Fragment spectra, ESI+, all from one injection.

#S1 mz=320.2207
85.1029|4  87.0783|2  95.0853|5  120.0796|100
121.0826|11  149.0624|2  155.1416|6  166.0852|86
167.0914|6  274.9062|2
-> Putatively Phe-C10:0 (C19H29NO3, [M+H]+): CCCCCCCCCC(=O)NC(Cc1ccccc1)C(=O)O. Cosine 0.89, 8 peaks. Elutes at 4.5 min.
Annotated peaks: 166.0852 C9H12NO2+ (piece *NC(Cc1ccccc1)C(=O)O); 155.1416 C10H19O+ (piece *C(=O)CCCCCCCCC); 120.0796 C8H10N+ phenylalanine immonium; 95.0853 C7H11+

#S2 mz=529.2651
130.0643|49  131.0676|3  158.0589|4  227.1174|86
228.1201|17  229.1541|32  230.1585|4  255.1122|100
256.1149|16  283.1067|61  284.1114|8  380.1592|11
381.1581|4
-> The ion is C27H37N4O7+. This ion alone may not settle the call. Estimated probability 0.93. Elutes at 3.0 min.
Annotated peaks: 380.1592 C21H22N3O4+; 283.1067 C16H15N2O3+; 255.1122 C15H15N2O2+; 229.1541 C11H21N2O3+; 227.1174 C14H15N2O+; 130.0643 C9H8N+

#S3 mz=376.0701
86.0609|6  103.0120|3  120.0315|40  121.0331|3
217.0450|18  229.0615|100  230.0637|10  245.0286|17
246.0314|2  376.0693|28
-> Formula only (level 4): C18H12F3N3OS, [M+H]+. Elutes at 2.6 min.
Annotated peaks: 376.0693 precursor; 120.0315 C6H4N2O+•

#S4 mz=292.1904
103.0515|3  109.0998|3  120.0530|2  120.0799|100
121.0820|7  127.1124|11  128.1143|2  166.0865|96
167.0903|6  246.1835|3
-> [M+H]+, C17H25NO3, CCCCCCCC(=O)NC(Cc1ccccc1)C(=O)O, Phe-C8:0 [level 2]. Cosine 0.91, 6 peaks. Elutes at 3.8 min.
Annotated peaks: 246.1835 C16H24NO+; 166.0865 C9H12NO2+ (piece *NC(Cc1ccccc1)C(=O)O); 120.0799 C8H10N+ phenylalanine immonium

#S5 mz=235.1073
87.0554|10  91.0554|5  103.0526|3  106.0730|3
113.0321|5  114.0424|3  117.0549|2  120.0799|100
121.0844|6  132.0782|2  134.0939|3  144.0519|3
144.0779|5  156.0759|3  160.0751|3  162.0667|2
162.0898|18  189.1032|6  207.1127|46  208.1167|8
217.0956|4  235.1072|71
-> The ion is C12H15N2O3+. Likely class: Carboxylic acids and derivatives. Estimated probability 1.00. Elutes at 1.0 min.
Annotated peaks: 235.1072 precursor; 207.1127 C11H15N2O2+; 162.0898 C10H12NO+; 120.0799 C8H10N+; 87.0554 C3H7N2O+

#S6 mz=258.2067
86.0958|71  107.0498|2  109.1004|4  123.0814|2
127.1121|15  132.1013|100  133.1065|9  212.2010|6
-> Likely formula C14H27NO3 ([M+H]+, ion C14H28NO3+). Likely class: Carboxylic acids and derivatives. Estimated probability 1.00. Elutes at 3.7 min.
Annotated peaks: 212.2010 C13H26NO+; 132.1013 C6H14NO2+; 127.1121 C8H15O+; 86.0958 C5H12N+
Ranked candidates for C14H27NO3 [M+H]+: Leu-C8:0, CCCCCCCC(=O)NC(CC(C)C)C(=O)O 14%; 3-methyl-2-(octanoylamino)pentanoic acid, CCCCCCCC(=O)NC(C(=O)O)C(C)CC (in silico) 6%; something else 80%

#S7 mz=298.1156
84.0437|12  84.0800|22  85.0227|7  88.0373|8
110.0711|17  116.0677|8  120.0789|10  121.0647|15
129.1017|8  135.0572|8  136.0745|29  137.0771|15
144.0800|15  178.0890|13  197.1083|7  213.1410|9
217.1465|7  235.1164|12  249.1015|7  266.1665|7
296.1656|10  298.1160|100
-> The ion is C14H17N3NaO3+. Likely class: Carboxylic acids and derivatives. This ion alone may not settle the call. Estimated probability 0.95. Elutes at 1.3 min.
Annotated peaks: 298.1160 precursor; 144.0800 C10H10N+; 136.0745 C8H10NO+; 129.1017 C6H13N2O+; 121.0647 C8H9O+; 120.0789 C6H11NNa+; 110.0711 C5H8N3+; 84.0800 C5H10N+; 84.0437 C4H6NO+

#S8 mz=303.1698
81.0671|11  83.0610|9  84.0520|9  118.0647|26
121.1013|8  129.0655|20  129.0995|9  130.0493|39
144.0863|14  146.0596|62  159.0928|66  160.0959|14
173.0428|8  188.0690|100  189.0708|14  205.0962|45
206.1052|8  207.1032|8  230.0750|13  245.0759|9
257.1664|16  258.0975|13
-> Likely formula C17H22N2O3 ([M+H]+, ion C17H23N2O3+). Likely class: Carboxylic acids and derivatives. Estimated probability 0.98. Elutes at 3.2 min.
Annotated peaks: 205.0962 C11H13N2O2+; 188.0690 C11H10NO2+; 146.0596 C9H8NO+; 130.0493 C5H8NO3+; 129.0655 C5H9N2O2+; 121.1013 C9H13+; 118.0647 C8H8N+; 83.0610 C4H7N2+
Ranked candidates for C17H22N2O3 [M+H]+: 2-(hexanoylamino)-3-(1H-indol-3-yl)propanoic acid, CCCCCC(=O)NC(Cc1c[nH]c2ccccc12)C(=O)O (in silico) 5%; 3-(1H-indol-3-yl)-2-(2-methylpentanoylamino)propanoic acid, CCCC(C)C(=O)NC(Cc1c[nH]c2ccccc12)C(=O)O 4%; 2-(2-ethylbutanoylamino)-3-(1H-indol-3-yl)propanoic acid, CCC(CC)C(=O)NC(Cc1c[nH]c2ccccc12)C(=O)O 4%; 3-(1H-indol-3-yl)-2-(4-methylpentanoylamino)propanoic acid, CC(C)CCC(=O)NC(Cc1c[nH]c2ccccc12)C(=O)O (in silico) 3%; something else 84%

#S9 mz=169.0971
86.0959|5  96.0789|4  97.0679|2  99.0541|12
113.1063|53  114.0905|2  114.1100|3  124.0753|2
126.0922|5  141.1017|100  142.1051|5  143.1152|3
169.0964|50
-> The ion is C8H13N2O2+. Likely class: Carboxylic acids and derivatives. Estimated probability 0.99. Elutes at 1.1 min.
Annotated peaks: 169.0964 precursor; 141.1017 C7H13N2O+; 113.1063 C6H13N2+; 99.0541 C4H7N2O+; 86.0959 C5H12N+

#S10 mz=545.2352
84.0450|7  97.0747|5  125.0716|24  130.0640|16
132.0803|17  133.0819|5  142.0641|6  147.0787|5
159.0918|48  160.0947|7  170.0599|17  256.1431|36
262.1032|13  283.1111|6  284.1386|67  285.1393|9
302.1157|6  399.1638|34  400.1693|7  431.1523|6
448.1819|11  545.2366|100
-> Likely formula C25H32N6O8 ([M+H]+, ion C25H33N6O8+). Likely class: Polypeptides. Estimated probability 0.99. Elutes at 1.3 min.
Annotated peaks: 545.2366 precursor; 448.1819 C20H26N5O7+; 431.1523 C20H23N4O7+; 399.1638 C20H23N4O5+; 302.1157 C20H16NO2+; 284.1386 C16H18N3O2+; 262.1032 C9H16N3O6+; 256.1431 C15H18N3O+; 170.0599 C11H8NO+; 159.0918 C10H11N2+; 142.0641 C10H8N+; 132.0803 C9H10N+; 130.0640 C9H8N+; 84.0450 C4H6NO+
Ranked candidates for C25H32N6O8 [M+H]+: NC(=O)CCC(NC(=O)C(CC(=O)O)NC(=O)C(Cc1c[nH]c2ccccc12)NC(=O)C1CCCN1)C(=O)O (in silico) 21%; something else 79%

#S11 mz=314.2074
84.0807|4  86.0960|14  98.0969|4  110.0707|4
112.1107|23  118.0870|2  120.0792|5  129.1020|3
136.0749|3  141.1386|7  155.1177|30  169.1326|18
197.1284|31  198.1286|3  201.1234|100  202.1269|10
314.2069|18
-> The ion is C15H28N3O4+. Likely class: Carboxylic acids and derivatives. Estimated probability 0.99. Elutes at 2.3 min.
Annotated peaks: 314.2069 precursor; 201.1234 C9H17N2O3+; 197.1284 C10H17N2O2+; 169.1326 C9H17N2O+; 155.1177 C8H15N2O+; 141.1386 C8H17N2+; 112.1107 C7H14N+; 110.0707 C5H8N3+; 98.0969 C6H12N+; 86.0960 C5H12N+

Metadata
Species named by the depositors: Homo sapiens
MS platform: maXis
Material: culture supernatant
Strain: Streptococcus sp. ACS2
Setting: aerobic
Medium: tryptic soy broth
Extract: SPE, 100% methanol elution
Method: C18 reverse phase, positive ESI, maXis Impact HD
Project: HMP cultures full set
